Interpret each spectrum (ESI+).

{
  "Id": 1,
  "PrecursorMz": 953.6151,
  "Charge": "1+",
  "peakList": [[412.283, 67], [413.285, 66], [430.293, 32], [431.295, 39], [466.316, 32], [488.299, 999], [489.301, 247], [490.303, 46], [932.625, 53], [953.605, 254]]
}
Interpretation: Composition C52H86N2NaO12+; not identified further. Class: Steroids and steroid derivatives. (p = 1.00). Retention 5.7 min.

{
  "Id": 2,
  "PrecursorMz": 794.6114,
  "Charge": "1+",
  "peakList": [[111.869, 59], [125.000, 114, "C2H6O4P+"], [184.074, 999], [185.076, 76], [223.200, 46], [287.137, 39], [313.275, 61, "C19H37O3+"], [401.223, 45], [469.284, 43], [493.299, 81], [538.288, 40], [539.281, 85], [791.565, 66], [794.607, 392, "C46H85NO7P+ (precursor)"]]
}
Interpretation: C46H85NO7P+; most likely C46H84NO7P as [M+H]+. No structure assigned. Class: Glycerophospholipids. (p = 0.91). Retention 8.4 min.

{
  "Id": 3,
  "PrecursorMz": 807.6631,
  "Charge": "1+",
  "peakList": [[125.000, 40, "C2H6O4P+"], [184.074, 999], [185.076, 97], [504.328, 63], [807.660, 298, "C44H92N2O8P+ (precursor)"]]
}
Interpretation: Composition C44H92N2O8P+; not identified further. Class: Glycerophospholipids. (p = 1.00). Retention 9.4 min.

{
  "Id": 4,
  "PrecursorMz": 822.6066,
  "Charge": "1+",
  "peakList": [[125.004, 64], [184.073, 999, "C5H15NO4P+"], [185.077, 99], [196.075, 62], [274.964, 50], [311.258, 54, "C19H35O3+"], [313.274, 58, "C19H37O3+"], [369.087, 67], [539.291, 81], [540.293, 137], [766.483, 43], [819.711, 90], [820.466, 51], [820.562, 82], [820.621, 171], [822.604, 369, "C47H85NO8P+ (precursor)"]]
}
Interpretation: Best ion formula, uncertain: C47H85NO8P+. Retention 9.7 min.

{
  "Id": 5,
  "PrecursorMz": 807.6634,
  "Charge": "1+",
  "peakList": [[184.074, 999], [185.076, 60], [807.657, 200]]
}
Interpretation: Composition C44H92N2O8P+; not identified further. Class: Glycerophospholipids. (p = 1.00). Retention 10.4 min.

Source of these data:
Sample origin: Cyanobacteria
Acquired on: maXis
Preparation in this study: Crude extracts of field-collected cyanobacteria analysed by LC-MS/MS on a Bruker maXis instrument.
Method: maXis LC-MS/MS
Material: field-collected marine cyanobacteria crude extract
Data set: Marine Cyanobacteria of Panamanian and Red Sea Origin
